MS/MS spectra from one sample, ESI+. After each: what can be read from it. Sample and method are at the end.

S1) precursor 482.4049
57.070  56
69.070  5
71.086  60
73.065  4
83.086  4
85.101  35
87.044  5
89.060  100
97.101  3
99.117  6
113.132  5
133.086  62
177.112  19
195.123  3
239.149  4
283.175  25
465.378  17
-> C25H56NO7+; most likely C25H52O7 as [M+NH4]+. No structure assigned. Class: Organooxygen compounds. RT 7.0 min.
Peak formulas, by exact mass: 57.070: C4H9+ | 69.070: C5H9+ | 71.086: C5H11+ | 85.101: C6H13+ | 87.044: C4H7O2+ | 99.117: C7H15+ | 113.132: C8H17+ | 283.175: C12H27O7+ | 465.378: C25H53O7+ (loss of NH3)
Ranked candidates for C25H52O7 [M+NH4]+: CCCCCCCCCCCCCOCCOCCOCCOCCOCCOCCO 0.30 | CC(C)CCCCCCCCCCOCCOCCOCCOCCOCCOCCO 0.10 | other 0.60

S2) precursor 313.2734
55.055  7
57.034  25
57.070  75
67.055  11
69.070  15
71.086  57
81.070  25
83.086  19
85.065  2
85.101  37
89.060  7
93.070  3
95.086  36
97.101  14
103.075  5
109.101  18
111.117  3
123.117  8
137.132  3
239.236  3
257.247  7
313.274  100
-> The ion is C19H37O3+. Class: Glycerolipids. RT 6.8 min.
Peak formulas, by exact mass: 55.055: C4H7+ | 57.034: C3H5O+ | 57.070: C4H9+ | 67.055: C5H7+ | 69.070: C5H9+ | 71.086: C5H11+ | 81.070: C6H9+ | 83.086: C6H11+ | 85.101: C6H13+ | 95.086: C7H11+ | 97.101: C7H13+ | 103.075: C5H11O2+ | 109.101: C8H13+ | 111.117: C8H15+ | 123.117: C9H15+ | 257.247: C16H33O2+ (loss of C3H4O) | 313.274: precursor

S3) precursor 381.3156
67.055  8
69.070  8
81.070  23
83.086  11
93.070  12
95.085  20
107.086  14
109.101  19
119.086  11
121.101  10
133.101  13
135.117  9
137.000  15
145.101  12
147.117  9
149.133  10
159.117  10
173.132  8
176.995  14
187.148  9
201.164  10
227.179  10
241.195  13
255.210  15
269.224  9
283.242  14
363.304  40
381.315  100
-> Ion formula probably C27H41O+. RT 6.4 min.
Peak formulas, by exact mass: 67.055: C5H7+ | 69.070: C5H9+ | 81.070: C6H9+ | 83.086: C6H11+ | 93.070: C7H9+ | 95.085: C7H11+ | 107.086: C8H11+ | 109.101: C8H13+ | 119.086: C9H11+ | 121.101: C9H13+ | 133.101: C10H13+ | 135.117: C10H15+ | 145.101: C11H13+ | 147.117: C11H15+ | 149.133: C11H17+ | 159.117: C12H15+ | 173.132: C13H17+ | 187.148: C14H19+ | 201.164: C15H21+ | 227.179: C17H23+ | 241.195: C18H25+ | 255.210: C19H27+ | 283.242: C21H31+ (loss of C6H10O) | 363.304: C27H39+ (loss of H2O) | 381.315: precursor
Ranked candidates: Secalciferol, C=C1CCC(O)CC1=CC=C1CCCC2(C)C1CCC2C(C)CCC(O)C(C)(C)O as [M+H-2H2O]+ 0.07 | C=C(C)C=CCC(C)C1CCC2C3CC=C4CC(O)CCC4(C)C3=CCC12C as [M+H]+ 0.04 | other 0.89

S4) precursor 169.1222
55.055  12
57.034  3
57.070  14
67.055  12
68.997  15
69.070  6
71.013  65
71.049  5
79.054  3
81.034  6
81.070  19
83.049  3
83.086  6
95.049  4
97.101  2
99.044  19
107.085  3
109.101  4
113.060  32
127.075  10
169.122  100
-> The ion is C10H17O2+. RT 6.9 min.
Peak formulas, by exact mass: 55.055: C4H7+ | 57.034: C3H5O+ | 57.070: C4H9+ | 67.055: C5H7+ | 68.997: C3HO2+ | 69.070: C5H9+ | 71.013: C3H3O2+ (loss of C7H14) | 71.049: C4H7O+ (loss of C6H10O) | 79.054: C6H7+ (loss of C4H10O2) | 81.034: C5H5O+ (loss of C5H12O) | 81.070: C6H9+ (loss of C4H8O2) | 83.049: C5H7O+ (loss of C5H10O) | 83.086: C6H11+ (loss of C4H6O2) | 95.049: C6H7O+ (loss of C4H10O) | 99.044: C5H7O2+ (loss of C5H10) | 109.101: C8H13+ (loss of C2H4O2) | 113.060: C6H9O2+ (loss of C4H8) | 127.075: C7H11O2+ (loss of C3H6) | 169.122: precursor

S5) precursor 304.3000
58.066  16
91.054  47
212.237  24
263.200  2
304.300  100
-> The ion is C21H38N+. Class: Benzene and substituted derivatives. RT 6.4 min.
Peak formulas, by exact mass: 58.066: C3H8N+ | 91.054: C7H7+ | 212.237: C14H30N+ (loss of C7H8) | 304.300: precursor

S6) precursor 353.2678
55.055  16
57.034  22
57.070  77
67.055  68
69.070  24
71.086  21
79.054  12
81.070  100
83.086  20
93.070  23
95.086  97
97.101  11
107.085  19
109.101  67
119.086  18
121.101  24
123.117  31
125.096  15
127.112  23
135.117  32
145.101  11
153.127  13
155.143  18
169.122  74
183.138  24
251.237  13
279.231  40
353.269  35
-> The ion is C21H37O4+. RT 6.4 min.
Peak formulas, by exact mass: 55.055: C4H7+ | 57.034: C3H5O+ | 57.070: C4H9+ | 67.055: C5H7+ | 69.070: C5H9+ | 71.086: C5H11+ | 79.054: C6H7+ | 81.070: C6H9+ | 83.086: C6H11+ | 93.070: C7H9+ | 95.086: C7H11+ | 97.101: C7H13+ | 107.085: C8H11+ | 109.101: C8H13+ | 119.086: C9H11+ | 121.101: C9H13+ | 123.117: C9H15+ | 125.096: C8H13O+ | 127.112: C8H15O+ | 135.117: C10H15+ | 145.101: C11H13+ | 153.127: C10H17O+ | 155.143: C10H19O+ | 169.122: C10H17O2+ | 183.138: C11H19O2+ | 251.237: C17H31O+ | 279.231: C18H31O2+ (loss of C3H6O2) | 353.269: precursor

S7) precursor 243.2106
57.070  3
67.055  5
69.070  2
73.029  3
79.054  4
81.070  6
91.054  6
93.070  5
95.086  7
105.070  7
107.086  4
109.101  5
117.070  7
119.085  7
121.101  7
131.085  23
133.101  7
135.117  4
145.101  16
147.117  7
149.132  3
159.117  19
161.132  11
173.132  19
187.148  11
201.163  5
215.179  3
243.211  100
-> The ion is C18H27+. RT 6.9 min.
Peak formulas, by exact mass: 57.070: C4H9+ | 67.055: C5H7+ | 69.070: C5H9+ | 79.054: C6H7+ | 81.070: C6H9+ | 91.054: C7H7+ | 93.070: C7H9+ | 95.086: C7H11+ | 105.070: C8H9+ | 107.086: C8H11+ | 109.101: C8H13+ | 117.070: C9H9+ | 119.085: C9H11+ | 121.101: C9H13+ | 131.085: C10H11+ | 133.101: C10H13+ | 135.117: C10H15+ | 145.101: C11H13+ (loss of C7H14) | 147.117: C11H15+ (loss of C7H12) | 149.132: C11H17+ (loss of C7H10) | 159.117: C12H15+ (loss of C6H12) | 161.132: C12H17+ (loss of C6H10) | 173.132: C13H17+ (loss of C5H10) | 187.148: C14H19+ (loss of C4H8) | 201.163: C15H21+ (loss of C3H6) | 215.179: C16H23+ (loss of C2H4) | 243.211: precursor

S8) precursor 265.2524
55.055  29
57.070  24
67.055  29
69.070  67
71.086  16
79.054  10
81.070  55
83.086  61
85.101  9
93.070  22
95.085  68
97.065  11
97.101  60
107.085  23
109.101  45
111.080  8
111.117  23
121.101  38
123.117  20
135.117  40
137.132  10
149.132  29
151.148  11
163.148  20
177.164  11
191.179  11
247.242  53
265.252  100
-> The ion is C18H33O+. Class: Fatty Acyls. RT 7.0 min.
Peak formulas, by exact mass: 55.055: C4H7+ | 57.070: C4H9+ | 67.055: C5H7+ | 69.070: C5H9+ | 71.086: C5H11+ | 79.054: C6H7+ | 81.070: C6H9+ | 83.086: C6H11+ | 85.101: C6H13+ | 93.070: C7H9+ | 95.085: C7H11+ | 97.065: C6H9O+ | 97.101: C7H13+ | 107.085: C8H11+ | 109.101: C8H13+ | 111.080: C7H11O+ | 111.117: C8H15+ | 121.101: C9H13+ | 123.117: C9H15+ | 135.117: C10H15+ | 137.132: C10H17+ | 149.132: C11H17+ | 151.148: C11H19+ | 163.148: C12H19+ | 177.164: C13H21+ (loss of C5H12O) | 191.179: C14H23+ (loss of C4H10O) | 247.242: C18H31+ (loss of H2O) | 265.252: precursor

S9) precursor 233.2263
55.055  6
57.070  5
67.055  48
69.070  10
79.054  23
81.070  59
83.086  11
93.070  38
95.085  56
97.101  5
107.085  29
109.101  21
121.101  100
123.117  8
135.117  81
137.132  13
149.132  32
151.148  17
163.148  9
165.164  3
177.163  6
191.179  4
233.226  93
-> The ion is C17H29+. RT 6.9 min.
Peak formulas, by exact mass: 55.055: C4H7+ | 57.070: C4H9+ | 67.055: C5H7+ | 69.070: C5H9+ | 79.054: C6H7+ | 81.070: C6H9+ | 83.086: C6H11+ | 93.070: C7H9+ | 95.085: C7H11+ | 97.101: C7H13+ | 107.085: C8H11+ | 109.101: C8H13+ | 121.101: C9H13+ | 123.117: C9H15+ | 135.117: C10H15+ (loss of C7H14) | 137.132: C10H17+ (loss of C7H12) | 149.132: C11H17+ (loss of C6H12) | 151.148: C11H19+ (loss of C6H10) | 163.148: C12H19+ (loss of C5H10) | 177.163: C13H21+ (loss of C4H8) | 233.226: precursor

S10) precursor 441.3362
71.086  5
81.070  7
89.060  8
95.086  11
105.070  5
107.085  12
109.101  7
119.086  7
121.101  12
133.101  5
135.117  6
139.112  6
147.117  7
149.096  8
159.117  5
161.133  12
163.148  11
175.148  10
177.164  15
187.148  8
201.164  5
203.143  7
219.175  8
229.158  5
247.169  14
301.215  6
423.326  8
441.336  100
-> C29H45O3+; most likely C29H44O3 as [M+H]+. No structure assigned. RT 6.5 min.
Peak formulas, by exact mass: 71.086: C5H11+ | 81.070: C6H9+ | 95.086: C7H11+ | 105.070: C8H9+ | 107.085: C8H11+ | 109.101: C8H13+ | 119.086: C9H11+ | 121.101: C9H13+ | 133.101: C10H13+ | 135.117: C10H15+ | 139.112: C9H15O+ | 147.117: C11H15+ | 149.096: C10H13O+ | 159.117: C12H15+ | 161.133: C12H17+ | 163.148: C12H19+ | 175.148: C13H19+ | 177.164: C13H21+ | 187.148: C14H19+ | 201.164: C15H21+ | 203.143: C14H19O+ | 219.175: C15H23O+ | 229.158: C16H21O+ | 247.169: C16H23O2+ | 301.215: C20H29O2+ | 423.326: C29H43O2+ (loss of H2O) | 441.336: precursor

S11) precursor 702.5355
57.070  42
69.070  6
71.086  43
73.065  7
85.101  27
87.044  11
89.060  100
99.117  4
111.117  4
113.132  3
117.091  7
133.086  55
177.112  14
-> C35H76NO12+; most likely C35H72O12 as [M+NH4]+. No structure assigned. Class: Organooxygen compounds. RT 6.9 min.
Peak formulas, by exact mass: 57.070: C4H9+ | 69.070: C5H9+ | 71.086: C5H11+ | 73.065: C4H9O+ | 85.101: C6H13+ | 87.044: C4H7O2+ | 89.060: C4H9O2+ | 99.117: C7H15+ | 117.091: C6H13O2+ | 133.086: C6H13O3+ | 177.112: C8H17O4+
Ranked candidates for C35H72O12 [M+NH4]+: CCCCCCCCCCCCCOCCOCCOCCOCCOCCOCCOCCOCCOCCOCCOCCO 0.30 | CC(C)CCCCCCCCCCOCCOCCOCCOCCOCCOCCOCCOCCOCCOCCOCCO 0.08 | other 0.62

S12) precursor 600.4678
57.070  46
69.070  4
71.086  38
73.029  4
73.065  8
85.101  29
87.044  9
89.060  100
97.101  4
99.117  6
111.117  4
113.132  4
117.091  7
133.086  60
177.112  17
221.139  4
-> Putatively Polidocanol (C30H62O10, [M+NH4]+): CCCCCCCCCCCCOCCOCCOCCOCCOCCOCCOCCOCCOCCO Chain isomers are possible. Belongs to Organic oxygen compounds / Organooxygen compounds. RT 6.8 min.
Peak formulas, by exact mass: 57.070: C4H9+ | 69.070: C5H9+ | 71.086: C5H11+ | 73.065: C4H9O+ | 85.101: C6H13+ | 87.044: C4H7O2+ | 89.060: C4H9O2+ | 97.101: C7H13+ | 99.117: C7H15+ | 111.117: C8H15+ | 113.132: C8H17+ | 117.091: C6H13O2+ | 133.086: C6H13O3+ | 177.112: C8H17O4+

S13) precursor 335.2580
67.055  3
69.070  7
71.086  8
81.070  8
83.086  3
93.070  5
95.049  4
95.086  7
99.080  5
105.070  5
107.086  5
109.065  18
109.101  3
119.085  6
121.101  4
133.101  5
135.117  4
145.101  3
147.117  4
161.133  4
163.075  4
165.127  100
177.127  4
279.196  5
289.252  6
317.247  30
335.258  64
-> C21H35O3+; most likely C21H34O3 as [M+H]+. No structure assigned. RT 6.8 min.
Peak formulas, by exact mass: 69.070: C5H9+ | 71.086: C5H11+ | 81.070: C6H9+ | 93.070: C7H9+ | 95.049: C6H7O+ | 95.086: C7H11+ | 99.080: C6H11O+ | 105.070: C8H9+ | 107.086: C8H11+ | 109.065: C7H9O+ | 119.085: C9H11+ | 133.101: C10H13+ | 135.117: C10H15+ | 165.127: C11H17O+ | 279.196: C17H27O3+ (loss of C4H8) | 289.252: C20H33O+ (loss of CH2O2) | 317.247: C21H33O2+ (loss of H2O) | 335.258: precursor

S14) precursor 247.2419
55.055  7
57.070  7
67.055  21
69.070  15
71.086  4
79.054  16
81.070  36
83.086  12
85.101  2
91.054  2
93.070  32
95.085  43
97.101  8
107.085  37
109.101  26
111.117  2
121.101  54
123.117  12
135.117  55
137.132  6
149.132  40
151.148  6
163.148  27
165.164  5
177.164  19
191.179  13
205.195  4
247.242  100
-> The ion is C18H31+. RT 7.0 min.
Peak formulas, by exact mass: 55.055: C4H7+ | 57.070: C4H9+ | 67.055: C5H7+ | 69.070: C5H9+ | 71.086: C5H11+ | 79.054: C6H7+ | 81.070: C6H9+ | 83.086: C6H11+ | 93.070: C7H9+ | 95.085: C7H11+ | 97.101: C7H13+ | 107.085: C8H11+ | 109.101: C8H13+ | 121.101: C9H13+ | 123.117: C9H15+ | 135.117: C10H15+ | 137.132: C10H17+ | 149.132: C11H17+ (loss of C7H14) | 151.148: C11H19+ (loss of C7H12) | 163.148: C12H19+ (loss of C6H12) | 165.164: C12H21+ (loss of C6H10) | 177.164: C13H21+ (loss of C5H10) | 191.179: C14H23+ (loss of C4H8) | 205.195: C15H25+ (loss of C3H6) | 247.242: precursor

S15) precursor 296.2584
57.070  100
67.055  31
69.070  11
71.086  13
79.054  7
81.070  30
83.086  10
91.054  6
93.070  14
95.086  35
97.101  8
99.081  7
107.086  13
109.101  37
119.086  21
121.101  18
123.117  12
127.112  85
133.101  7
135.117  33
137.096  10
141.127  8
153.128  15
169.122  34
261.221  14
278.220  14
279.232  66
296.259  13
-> The ion is C18H34NO2+. RT 6.3 min.
Peak formulas, by exact mass: 57.070: C4H9+ | 67.055: C5H7+ | 69.070: C5H9+ | 71.086: C5H11+ | 79.054: C6H7+ | 81.070: C6H9+ | 83.086: C6H11+ | 91.054: C7H7+ | 93.070: C7H9+ | 95.086: C7H11+ | 97.101: C7H13+ | 99.081: C6H11O+ | 107.086: C8H11+ | 109.101: C8H13+ | 119.086: C9H11+ | 121.101: C9H13+ | 123.117: C9H15+ | 127.112: C8H15O+ | 133.101: C10H13+ | 135.117: C10H15+ | 137.096: C9H13O+ | 141.127: C9H17O+ | 153.128: C10H17O+ | 169.122: C10H17O2+ | 261.221: C18H29O+ (loss of H2O + NH3) | 279.232: C18H31O2+ (loss of NH3) | 296.259: precursor

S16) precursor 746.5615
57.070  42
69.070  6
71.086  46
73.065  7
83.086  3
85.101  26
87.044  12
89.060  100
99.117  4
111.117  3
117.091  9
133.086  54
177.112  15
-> C37H80NO13+; most likely C37H76O13 as [M+NH4]+. No structure assigned. Class: Organooxygen compounds. RT 6.9 min.
Peak formulas, by exact mass: 57.070: C4H9+ | 69.070: C5H9+ | 71.086: C5H11+ | 73.065: C4H9O+ | 85.101: C6H13+ | 87.044: C4H7O2+ | 89.060: C4H9O2+ | 117.091: C6H13O2+ | 133.086: C6H13O3+ | 177.112: C8H17O4+
Ranked candidates for C37H76O13 [M+NH4]+: CCCCCCCCCCCCCOCCOCCOCCOCCOCCOCCOCCOCCOCCOCCOCCOCCO 0.30 | CC(C)CCCCCCCCCCOCCOCCOCCOCCOCCOCCOCCOCCOCCOCCOCCOCCO 0.06 | other 0.64

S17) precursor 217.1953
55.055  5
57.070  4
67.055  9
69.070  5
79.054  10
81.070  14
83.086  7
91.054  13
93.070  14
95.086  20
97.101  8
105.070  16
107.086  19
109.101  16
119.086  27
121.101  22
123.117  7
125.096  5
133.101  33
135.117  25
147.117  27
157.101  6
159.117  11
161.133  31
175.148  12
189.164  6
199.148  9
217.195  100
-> The ion is C16H25+. RT 6.3 min.
Peak formulas, by exact mass: 55.055: C4H7+ | 57.070: C4H9+ | 67.055: C5H7+ | 69.070: C5H9+ | 79.054: C6H7+ | 81.070: C6H9+ | 83.086: C6H11+ | 91.054: C7H7+ | 93.070: C7H9+ | 95.086: C7H11+ | 97.101: C7H13+ | 105.070: C8H9+ | 107.086: C8H11+ | 109.101: C8H13+ | 119.086: C9H11+ (loss of C7H14) | 121.101: C9H13+ (loss of C7H12) | 123.117: C9H15+ (loss of C7H10) | 133.101: C10H13+ (loss of C6H12) | 135.117: C10H15+ (loss of C6H10) | 147.117: C11H15+ (loss of C5H10) | 159.117: C12H15+ (loss of C4H10) | 161.133: C12H17+ (loss of C4H8) | 175.148: C13H19+ (loss of C3H6) | 189.164: C14H21+ (loss of C2H4) | 217.195: precursor

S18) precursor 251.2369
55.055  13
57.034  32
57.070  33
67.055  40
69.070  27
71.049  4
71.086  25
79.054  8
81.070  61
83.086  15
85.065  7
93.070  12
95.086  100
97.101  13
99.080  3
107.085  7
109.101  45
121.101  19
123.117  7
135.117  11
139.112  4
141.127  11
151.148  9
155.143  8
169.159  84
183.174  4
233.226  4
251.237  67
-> The ion is C17H31O+. Class: Organooxygen compounds. RT 6.9 min.
Peak formulas, by exact mass: 55.055: C4H7+ | 57.034: C3H5O+ | 57.070: C4H9+ | 67.055: C5H7+ | 69.070: C5H9+ | 71.086: C5H11+ | 79.054: C6H7+ | 81.070: C6H9+ | 83.086: C6H11+ | 85.065: C5H9O+ | 93.070: C7H9+ | 95.086: C7H11+ | 97.101: C7H13+ | 107.085: C8H11+ | 109.101: C8H13+ | 121.101: C9H13+ | 123.117: C9H15+ | 135.117: C10H15+ | 141.127: C9H17O+ | 151.148: C11H19+ | 155.143: C10H19O+ (loss of C7H12) | 169.159: C11H21O+ (loss of C6H10) | 233.226: C17H29+ (loss of H2O) | 251.237: precursor

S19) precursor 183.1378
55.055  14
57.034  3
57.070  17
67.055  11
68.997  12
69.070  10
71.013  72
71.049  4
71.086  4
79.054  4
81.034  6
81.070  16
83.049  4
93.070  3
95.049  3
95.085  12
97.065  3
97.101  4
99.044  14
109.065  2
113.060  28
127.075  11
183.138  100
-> The ion is C11H19O2+. RT 6.9 min.
Peak formulas, by exact mass: 55.055: C4H7+ | 57.034: C3H5O+ | 57.070: C4H9+ | 67.055: C5H7+ | 68.997: C3HO2+ | 69.070: C5H9+ | 71.013: C3H3O2+ | 71.049: C4H7O+ | 71.086: C5H11+ | 79.054: C6H7+ | 81.034: C5H5O+ | 81.070: C6H9+ | 83.049: C5H7O+ | 93.070: C7H9+ (loss of C4H10O2) | 95.049: C6H7O+ (loss of C5H12O) | 95.085: C7H11+ (loss of C4H8O2) | 97.065: C6H9O+ (loss of C5H10O) | 97.101: C7H13+ (loss of C4H6O2) | 99.044: C5H7O2+ (loss of C6H12) | 113.060: C6H9O2+ (loss of C5H10) | 127.075: C7H11O2+ (loss of C4H8) | 183.138: precursor

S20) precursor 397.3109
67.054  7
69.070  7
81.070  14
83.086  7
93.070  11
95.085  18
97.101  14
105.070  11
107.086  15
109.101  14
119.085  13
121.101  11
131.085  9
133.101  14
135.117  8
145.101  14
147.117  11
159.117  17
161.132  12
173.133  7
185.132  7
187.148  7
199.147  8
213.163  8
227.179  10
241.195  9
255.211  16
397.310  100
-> The ion is C27H41O2+. Class: Steroids and steroid derivatives. RT 6.3 min.
Peak formulas, by exact mass: 67.054: C5H7+ | 69.070: C5H9+ | 81.070: C6H9+ | 83.086: C6H11+ | 93.070: C7H9+ | 95.085: C7H11+ | 97.101: C7H13+ | 105.070: C8H9+ | 107.086: C8H11+ | 109.101: C8H13+ | 119.085: C9H11+ | 121.101: C9H13+ | 131.085: C10H11+ | 133.101: C10H13+ | 135.117: C10H15+ | 145.101: C11H13+ | 147.117: C11H15+ | 159.117: C12H15+ | 161.132: C12H17+ | 173.133: C13H17+ | 185.132: C14H17+ | 187.148: C14H19+ | 199.147: C15H19+ | 213.163: C16H21+ | 227.179: C17H23+ | 241.195: C18H25+ | 255.211: C19H27+ | 397.310: precursor

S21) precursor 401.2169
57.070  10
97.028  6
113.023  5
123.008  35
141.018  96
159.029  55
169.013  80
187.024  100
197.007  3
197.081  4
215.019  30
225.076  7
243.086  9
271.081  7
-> C20H33O8+; most likely C20H32O8 as [M+H]+. No structure assigned. Class: Carboxylic acids and derivatives. RT 6.8 min.
Peak formulas, by exact mass: 57.070: C4H9+ | 97.028: C5H5O2+ | 113.023: C5H5O3+ | 141.018: C6H5O4+ | 159.029: C6H7O5+ | 169.013: C7H5O5+ | 187.024: C7H7O6+ | 215.019: C8H7O7+ | 225.076: C11H13O5+ | 243.086: C11H15O6+ | 271.081: C12H15O7+

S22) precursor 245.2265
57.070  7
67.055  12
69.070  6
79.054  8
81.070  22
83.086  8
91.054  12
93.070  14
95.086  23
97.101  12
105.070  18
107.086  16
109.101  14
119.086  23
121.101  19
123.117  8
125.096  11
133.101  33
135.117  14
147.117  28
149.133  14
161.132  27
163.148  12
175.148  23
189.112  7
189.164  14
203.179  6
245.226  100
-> The ion is C18H29+. RT 6.7 min.
Peak formulas, by exact mass: 57.070: C4H9+ | 67.055: C5H7+ | 69.070: C5H9+ | 79.054: C6H7+ | 81.070: C6H9+ | 83.086: C6H11+ | 91.054: C7H7+ | 93.070: C7H9+ | 95.086: C7H11+ | 97.101: C7H13+ | 105.070: C8H9+ | 107.086: C8H11+ | 109.101: C8H13+ | 119.086: C9H11+ | 121.101: C9H13+ | 123.117: C9H15+ | 133.101: C10H13+ | 135.117: C10H15+ | 147.117: C11H15+ (loss of C7H14) | 149.133: C11H17+ (loss of C7H12) | 161.132: C12H17+ (loss of C6H12) | 163.148: C12H19+ (loss of C6H10) | 175.148: C13H19+ (loss of C5H10) | 189.164: C14H21+ (loss of C4H8) | 203.179: C15H23+ (loss of C3H6) | 245.226: precursor

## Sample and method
Source given for the study: environmental samples
MS platform: Q Exactive
Method: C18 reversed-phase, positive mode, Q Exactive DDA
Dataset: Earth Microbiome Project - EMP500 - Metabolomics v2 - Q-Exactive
